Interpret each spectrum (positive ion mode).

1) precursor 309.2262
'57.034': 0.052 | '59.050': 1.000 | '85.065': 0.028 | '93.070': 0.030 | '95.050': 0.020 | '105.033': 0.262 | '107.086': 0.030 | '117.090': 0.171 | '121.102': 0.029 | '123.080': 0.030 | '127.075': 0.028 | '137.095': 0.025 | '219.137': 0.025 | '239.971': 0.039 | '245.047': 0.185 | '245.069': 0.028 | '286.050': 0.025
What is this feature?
Main product ions: 117.090 C6H13O2+, 105.033 C7H5O+, 59.050 C3H7O+, 57.034 C3H5O+. C15H33O6+; most likely C15H32O6 as [M+H]+. No structure assigned. Likely class: Organooxygen compounds. Confidence 0.95. Retention 204 s.
Candidates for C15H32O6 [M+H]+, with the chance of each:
PPG (5), CC(O)COC(C)COC(C)COC(C)COC(C)CO: 19%
OCCCOCCCOCCCOCCCOCCCO: 4%
CC(O)COCC(C)OC(C)COCC(C)OC(C)CO: 3%
2-[2,3-bis(1-hydroxypropan-2-yloxy)hexoxy]propan-1-ol, CCCC(OC(C)CO)C(COC(C)CO)OC(C)CO: 3%
not listed: 71%

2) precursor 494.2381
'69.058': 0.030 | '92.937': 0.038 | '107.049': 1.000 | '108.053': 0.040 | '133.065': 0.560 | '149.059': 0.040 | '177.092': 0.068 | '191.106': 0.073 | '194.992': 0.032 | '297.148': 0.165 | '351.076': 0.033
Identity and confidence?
Peaks explained: 133.065 C9H9O+, 107.049 C7H7O+. [M+NH4]+ of 1,7-bis(4-hydroxyphenyl)-5-[(2R,3R,4S,5S,6R)-3,4,5-trihydroxy-6-(hydroxymethyl)oxan-2-yl]oxyheptan-3-one (C25H32O9); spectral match. O=C(CCc1ccc(O)cc1)CC(CCc1ccc(O)cc1)OC1OC(CO)C(O)C(O)C1O Stereochemistry is not determined. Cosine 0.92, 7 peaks. Retention 206 s.

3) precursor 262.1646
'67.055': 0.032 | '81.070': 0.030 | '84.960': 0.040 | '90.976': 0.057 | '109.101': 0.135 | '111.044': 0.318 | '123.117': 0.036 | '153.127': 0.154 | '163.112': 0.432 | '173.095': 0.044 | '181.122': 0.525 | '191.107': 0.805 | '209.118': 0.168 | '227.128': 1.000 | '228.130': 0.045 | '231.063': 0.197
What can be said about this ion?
Assigned ions: 227.128 C12H19O4+, 209.118 C12H17O3+, 191.107 C12H15O2+, 181.122 C11H17O2+, 163.112 C11H15O+, 111.044 C6H7O2+. C12H24NO5+; most likely C12H20O5 as [M+NH4]+. No structure assigned. Confidence 0.96. Retention 211 s.
Candidates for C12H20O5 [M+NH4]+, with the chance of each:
4-Oxododecanedioic acid, O=C(O)CCCCCCCC(=O)CCC(=O)O: 30%
6-Oxododecanedioic acid, O=C(O)CCCCCC(=O)CCCCC(=O)O: 4%
not listed: 66%

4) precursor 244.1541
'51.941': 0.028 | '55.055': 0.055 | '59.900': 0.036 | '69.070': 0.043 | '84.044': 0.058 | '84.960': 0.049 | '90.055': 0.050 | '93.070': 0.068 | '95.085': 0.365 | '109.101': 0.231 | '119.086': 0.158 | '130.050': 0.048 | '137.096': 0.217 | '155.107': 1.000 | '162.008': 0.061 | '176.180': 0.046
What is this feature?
Fragments: 155.107 C9H15O2+, 137.096 C9H13O+, 109.101 C8H13+, 95.085 C7H11+. Composition C12H22NO4+; not identified further. Confidence 1.00. Retention 218 s.

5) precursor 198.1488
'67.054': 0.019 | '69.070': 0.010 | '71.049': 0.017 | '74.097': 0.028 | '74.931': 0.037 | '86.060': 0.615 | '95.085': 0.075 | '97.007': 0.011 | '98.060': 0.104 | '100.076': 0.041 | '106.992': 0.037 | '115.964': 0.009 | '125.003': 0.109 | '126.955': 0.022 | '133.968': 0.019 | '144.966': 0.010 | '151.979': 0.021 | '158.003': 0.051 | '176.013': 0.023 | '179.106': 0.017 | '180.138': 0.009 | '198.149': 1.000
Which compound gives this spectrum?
Main product ions: 100.076 C5H10NO+, 98.060 C5H8NO+, 95.085 C7H11+, 86.060 C4H8NO+. Composition C11H20NO2+; not identified further. Confidence 0.99. Retention 229 s.

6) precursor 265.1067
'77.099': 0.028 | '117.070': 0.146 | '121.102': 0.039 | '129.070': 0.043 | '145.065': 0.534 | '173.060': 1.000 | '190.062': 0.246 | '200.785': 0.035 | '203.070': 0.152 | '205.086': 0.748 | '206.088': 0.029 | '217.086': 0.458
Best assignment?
Peaks explained: 205.086 C12H13O3+, 173.060 C11H9O2+. Composition C14H17O5+; not identified further. Confidence 1.00. Retention 230 s.

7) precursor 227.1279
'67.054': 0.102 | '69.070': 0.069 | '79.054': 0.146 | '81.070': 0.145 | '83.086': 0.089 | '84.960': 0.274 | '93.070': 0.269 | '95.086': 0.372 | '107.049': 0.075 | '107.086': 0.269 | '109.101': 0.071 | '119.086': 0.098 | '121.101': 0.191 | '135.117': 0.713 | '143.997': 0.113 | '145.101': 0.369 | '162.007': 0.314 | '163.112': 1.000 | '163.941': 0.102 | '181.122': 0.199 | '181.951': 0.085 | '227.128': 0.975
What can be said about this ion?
Fragment formulas: 163.112 C11H15O+, 135.117 C10H15+, 95.086 C7H11+. Composition C12H19O4+; not identified further. Confidence 1.00. Retention 232 s.

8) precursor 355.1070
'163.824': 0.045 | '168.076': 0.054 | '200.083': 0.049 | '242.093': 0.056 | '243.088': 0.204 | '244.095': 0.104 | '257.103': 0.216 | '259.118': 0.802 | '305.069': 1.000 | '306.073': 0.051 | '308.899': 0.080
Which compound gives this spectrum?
Main product ions: 305.069 C13H13N4O3S+, 259.118 C13H15N4O2+, 257.103 C13H13N4O2+. C14H19N4O5S+; most likely C14H18N4O5S as [M+H]+. No structure assigned. Confidence 0.96. Retention 244 s.

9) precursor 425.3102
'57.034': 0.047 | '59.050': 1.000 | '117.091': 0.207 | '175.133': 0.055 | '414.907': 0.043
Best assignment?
Fragments: 117.091 C6H13O2+, 59.050 C3H7O+. Best structure, with high confidence: PPG (7), CC(O)COC(C)COC(C)COC(C)COC(C)COC(C)COC(C)CO (C21H44O8, [M+H]+). Confidence 0.97. Retention 250 s.
Candidates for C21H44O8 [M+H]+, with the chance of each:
PPG (7), CC(O)COC(C)COC(C)COC(C)COC(C)COC(C)COC(C)CO: 97%
not listed: 3%

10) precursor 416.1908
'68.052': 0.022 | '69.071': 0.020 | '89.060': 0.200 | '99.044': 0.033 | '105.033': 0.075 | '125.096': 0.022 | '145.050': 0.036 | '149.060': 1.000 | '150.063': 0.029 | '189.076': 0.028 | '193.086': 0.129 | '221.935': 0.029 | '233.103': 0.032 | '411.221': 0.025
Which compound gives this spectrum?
Main product ions: 193.086 C11H13O3+, 149.060 C9H9O2+, 105.033 C7H5O+, 89.060 C4H9O2+. C19H30NO9+; most likely C19H26O9 as [M+NH4]+. No structure assigned. Likely class: Benzene and substituted derivatives. Confidence 0.98. Retention 252 s.
Candidates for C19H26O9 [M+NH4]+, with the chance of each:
O=C(CCC(=O)OCCOCCOC(=O)c1ccccc1)OCCOCCO (in silico): 21%
not listed: 79%

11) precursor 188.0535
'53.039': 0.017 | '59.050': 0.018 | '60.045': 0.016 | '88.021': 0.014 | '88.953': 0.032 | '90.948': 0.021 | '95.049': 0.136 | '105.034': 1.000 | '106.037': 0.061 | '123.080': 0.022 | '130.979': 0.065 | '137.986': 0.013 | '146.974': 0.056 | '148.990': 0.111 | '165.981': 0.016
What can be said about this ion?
No annotation. Retention 257 s.

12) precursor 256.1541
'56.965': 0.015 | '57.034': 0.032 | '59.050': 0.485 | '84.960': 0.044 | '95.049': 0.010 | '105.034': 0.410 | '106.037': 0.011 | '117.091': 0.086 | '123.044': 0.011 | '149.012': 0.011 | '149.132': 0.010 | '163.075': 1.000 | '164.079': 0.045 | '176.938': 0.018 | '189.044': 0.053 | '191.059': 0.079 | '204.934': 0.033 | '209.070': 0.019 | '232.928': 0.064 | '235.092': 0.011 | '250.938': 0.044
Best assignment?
Assigned ions: 163.075 C10H11O2+, 117.091 C6H13O2+, 105.034 C7H5O+, 59.050 C3H7O+. C13H22NO4+; most likely C13H18O4 as [M+NH4]+. No structure assigned. Confidence 0.98. Retention 258 s.
Candidates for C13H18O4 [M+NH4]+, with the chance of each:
1-(2-hydroxypropoxy)propan-2-yl benzoate, CC(O)COCC(C)OC(=O)c1ccccc1: 13%
1-(1-hydroxypropan-2-yloxy)propan-2-yl benzoate, CC(CO)OCC(C)OC(=O)c1ccccc1: 10%
2-(2-hydroxypropoxy)propyl benzoate, CC(O)COC(C)COC(=O)c1ccccc1: 4%
2-(1-hydroxypropan-2-yloxy)propyl benzoate, CC(CO)OC(C)COC(=O)c1ccccc1: 3%
not listed: 70%

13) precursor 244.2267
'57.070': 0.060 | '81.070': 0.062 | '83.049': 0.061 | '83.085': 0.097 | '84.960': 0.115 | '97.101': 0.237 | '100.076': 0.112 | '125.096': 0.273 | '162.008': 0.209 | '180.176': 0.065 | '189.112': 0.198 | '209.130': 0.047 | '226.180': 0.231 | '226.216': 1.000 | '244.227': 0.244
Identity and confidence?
Fragment formulas: 226.216 C14H28NO+, 125.096 C8H13O+, 100.076 C5H10NO+, 97.101 C7H13+. C14H30NO2+; most likely C14H29NO2 as [M+H]+. No structure assigned. Confidence 0.79. Retention 263 s.

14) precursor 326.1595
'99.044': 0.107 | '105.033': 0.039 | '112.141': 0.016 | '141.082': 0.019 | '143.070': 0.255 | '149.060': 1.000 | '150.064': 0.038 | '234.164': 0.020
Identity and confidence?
Fragments: 149.060 C9H9O2+, 143.070 C7H11O3+, 99.044 C5H7O2+. C16H24NO6+; most likely C16H20O6 as [M+NH4]+. No structure assigned. Confidence 0.99. Retention 269 s.
Candidates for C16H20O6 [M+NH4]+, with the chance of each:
CC(=O)CCC(=O)OCCOCCOC(=O)c1ccccc1 (in silico): 20%
not listed: 80%

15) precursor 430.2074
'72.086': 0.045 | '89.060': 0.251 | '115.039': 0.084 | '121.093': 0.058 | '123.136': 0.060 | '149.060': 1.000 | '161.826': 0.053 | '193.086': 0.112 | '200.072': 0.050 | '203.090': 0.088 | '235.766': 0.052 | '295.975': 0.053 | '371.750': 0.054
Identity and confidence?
C20H32NO9+; most likely C20H28O9 as [M+NH4]+. No structure assigned. Confidence 0.91. Retention 269 s.
Candidates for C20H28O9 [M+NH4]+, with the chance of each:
O=C(CCCC(=O)OCCOCCOC(=O)c1ccccc1)OCCOCCO (in silico): 11%
not listed: 89%

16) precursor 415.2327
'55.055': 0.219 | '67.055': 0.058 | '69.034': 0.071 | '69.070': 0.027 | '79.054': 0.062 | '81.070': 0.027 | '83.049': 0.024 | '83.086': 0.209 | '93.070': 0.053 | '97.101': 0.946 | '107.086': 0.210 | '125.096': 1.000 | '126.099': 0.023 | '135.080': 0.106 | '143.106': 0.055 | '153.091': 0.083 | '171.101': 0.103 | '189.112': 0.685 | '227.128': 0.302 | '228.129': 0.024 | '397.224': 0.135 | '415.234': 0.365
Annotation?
Main product ions: 227.128 C12H19O4+, 189.112 C9H17O4+, 125.096 C8H13O+, 97.101 C7H13+. Composition C21H35O8+; not identified further. Confidence 0.94. Retention 274 s.

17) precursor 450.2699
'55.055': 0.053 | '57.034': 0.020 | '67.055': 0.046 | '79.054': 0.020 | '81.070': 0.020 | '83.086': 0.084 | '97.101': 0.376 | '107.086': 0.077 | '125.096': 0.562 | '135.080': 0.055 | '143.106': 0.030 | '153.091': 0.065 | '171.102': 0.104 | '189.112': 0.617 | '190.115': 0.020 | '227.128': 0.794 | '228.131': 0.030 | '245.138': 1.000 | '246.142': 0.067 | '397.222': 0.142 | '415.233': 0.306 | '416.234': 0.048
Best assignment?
Peaks explained: 245.138 C12H21O5+, 227.128 C12H19O4+, 189.112 C9H17O4+, 125.096 C8H13O+. Ion formula probably C21H40NO9+. Retention 274 s.

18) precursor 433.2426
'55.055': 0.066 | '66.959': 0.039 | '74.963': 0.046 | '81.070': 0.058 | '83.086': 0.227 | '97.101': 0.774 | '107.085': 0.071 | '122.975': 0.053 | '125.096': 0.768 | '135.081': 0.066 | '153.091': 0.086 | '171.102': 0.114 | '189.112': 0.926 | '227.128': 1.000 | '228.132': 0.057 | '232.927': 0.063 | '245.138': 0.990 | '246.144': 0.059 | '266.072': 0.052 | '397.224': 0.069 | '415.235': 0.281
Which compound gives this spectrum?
Fragments: 245.138 C12H21O5+, 227.128 C12H19O4+, 189.112 C9H17O4+, 125.096 C8H13O+, 97.101 C7H13+, 83.086 C6H11+. Ion formula probably C21H37O9+. Retention 275 s.

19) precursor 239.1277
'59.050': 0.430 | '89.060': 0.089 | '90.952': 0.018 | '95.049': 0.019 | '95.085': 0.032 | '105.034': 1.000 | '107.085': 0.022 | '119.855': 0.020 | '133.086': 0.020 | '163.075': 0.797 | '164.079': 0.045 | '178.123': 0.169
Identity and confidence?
Main product ions: 163.075 C10H11O2+, 105.034 C7H5O+, 59.050 C3H7O+. C13H19O4+; most likely C13H18O4 as [M+H]+. No structure assigned. Confidence 0.98. Retention 276 s.
Candidates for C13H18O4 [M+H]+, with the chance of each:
2-[2-(2-methoxyethoxy)ethoxy]-1-phenylethanone, COCCOCCOCC(=O)c1ccccc1: 14%
1-(2-hydroxypropoxy)propan-2-yl benzoate, CC(O)COCC(C)OC(=O)c1ccccc1: 9%
not listed: 77%

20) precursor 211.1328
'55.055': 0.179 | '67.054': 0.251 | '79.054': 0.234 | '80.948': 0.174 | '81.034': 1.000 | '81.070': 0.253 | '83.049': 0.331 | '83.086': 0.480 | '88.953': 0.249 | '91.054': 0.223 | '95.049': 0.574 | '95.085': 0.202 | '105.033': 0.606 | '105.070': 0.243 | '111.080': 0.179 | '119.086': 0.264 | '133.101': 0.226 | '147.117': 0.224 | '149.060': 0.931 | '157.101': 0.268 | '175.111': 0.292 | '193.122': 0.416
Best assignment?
Main product ions: 193.122 C12H17O2+, 149.060 C9H9O2+, 105.033 C7H5O+, 95.049 C6H7O+, 83.086 C6H11+, 81.034 C5H5O+. Composition C12H19O3+; not identified further. Confidence 1.00. Retention 278 s.

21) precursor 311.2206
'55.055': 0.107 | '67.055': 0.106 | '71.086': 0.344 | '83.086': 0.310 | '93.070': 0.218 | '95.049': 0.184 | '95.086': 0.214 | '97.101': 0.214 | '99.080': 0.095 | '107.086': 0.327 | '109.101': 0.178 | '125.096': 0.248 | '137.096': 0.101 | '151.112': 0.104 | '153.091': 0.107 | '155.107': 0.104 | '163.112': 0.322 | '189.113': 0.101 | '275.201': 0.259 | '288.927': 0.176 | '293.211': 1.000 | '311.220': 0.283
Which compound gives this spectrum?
Fragments: 293.211 C18H29O3+, 71.086 C5H11+. Composition C18H31O4+; not identified further. Confidence 1.00. Retention 279 s.

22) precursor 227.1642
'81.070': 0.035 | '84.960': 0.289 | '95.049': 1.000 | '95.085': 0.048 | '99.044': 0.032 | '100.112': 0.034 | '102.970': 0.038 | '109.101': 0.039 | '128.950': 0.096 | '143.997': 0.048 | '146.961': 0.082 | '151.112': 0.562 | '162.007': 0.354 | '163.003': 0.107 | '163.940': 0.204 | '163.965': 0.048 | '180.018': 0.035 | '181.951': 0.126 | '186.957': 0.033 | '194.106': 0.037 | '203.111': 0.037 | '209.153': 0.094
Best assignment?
Fragment formulas: 151.112 C10H15O+, 95.049 C6H7O+. Composition C13H23O3+; not identified further. Confidence 0.99. Retention 279 s.

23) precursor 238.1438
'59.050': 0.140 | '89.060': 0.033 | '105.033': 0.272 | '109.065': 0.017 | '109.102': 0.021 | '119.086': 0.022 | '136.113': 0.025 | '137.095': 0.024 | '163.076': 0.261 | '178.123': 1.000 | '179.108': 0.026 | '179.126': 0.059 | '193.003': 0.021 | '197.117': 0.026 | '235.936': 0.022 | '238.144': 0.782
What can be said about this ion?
Fragments: 178.123 C11H16NO+, 163.076 C10H11O2+, 105.033 C7H5O+, 59.050 C3H7O+. Composition C13H20NO3+; not identified further. Confidence 1.00. Retention 282 s.

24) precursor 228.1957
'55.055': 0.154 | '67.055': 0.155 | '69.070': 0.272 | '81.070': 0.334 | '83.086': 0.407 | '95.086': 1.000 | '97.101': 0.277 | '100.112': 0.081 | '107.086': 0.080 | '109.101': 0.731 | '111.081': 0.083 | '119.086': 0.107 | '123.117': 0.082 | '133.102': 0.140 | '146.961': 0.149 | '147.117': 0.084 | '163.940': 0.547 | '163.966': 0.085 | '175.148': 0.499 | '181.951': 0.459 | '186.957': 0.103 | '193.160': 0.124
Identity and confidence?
Main product ions: 109.101 C8H13+, 95.086 C7H11+. Composition C13H26NO2+; not identified further. Confidence 1.00. Retention 284 s.

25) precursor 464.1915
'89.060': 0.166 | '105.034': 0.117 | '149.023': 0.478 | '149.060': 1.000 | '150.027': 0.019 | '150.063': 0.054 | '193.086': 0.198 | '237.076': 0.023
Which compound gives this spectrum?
Fragment formulas: 193.086 C11H13O3+, 149.060 C9H9O2+, 149.023 C8H5O3+, 105.034 C7H5O+, 89.060 C4H9O2+. C23H30NO9+; most likely C23H26O9 as [M+NH4]+. No structure assigned. Likely class: Benzene and substituted derivatives. Confidence 0.99. Retention 291 s.
Candidates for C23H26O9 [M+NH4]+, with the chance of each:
O=C(OCCOCCOC(=O)c1ccccc1C(=O)OCCOCCO)c1ccccc1 (in silico): 23%
not listed: 77%

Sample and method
Mass spectrometer: Q Exactive
Run type: blank
Method: C18 RP-UHPLC Q Exactive positive
Study: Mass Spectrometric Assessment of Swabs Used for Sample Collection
Tags: Swab, metabolomics, GNPS, feces
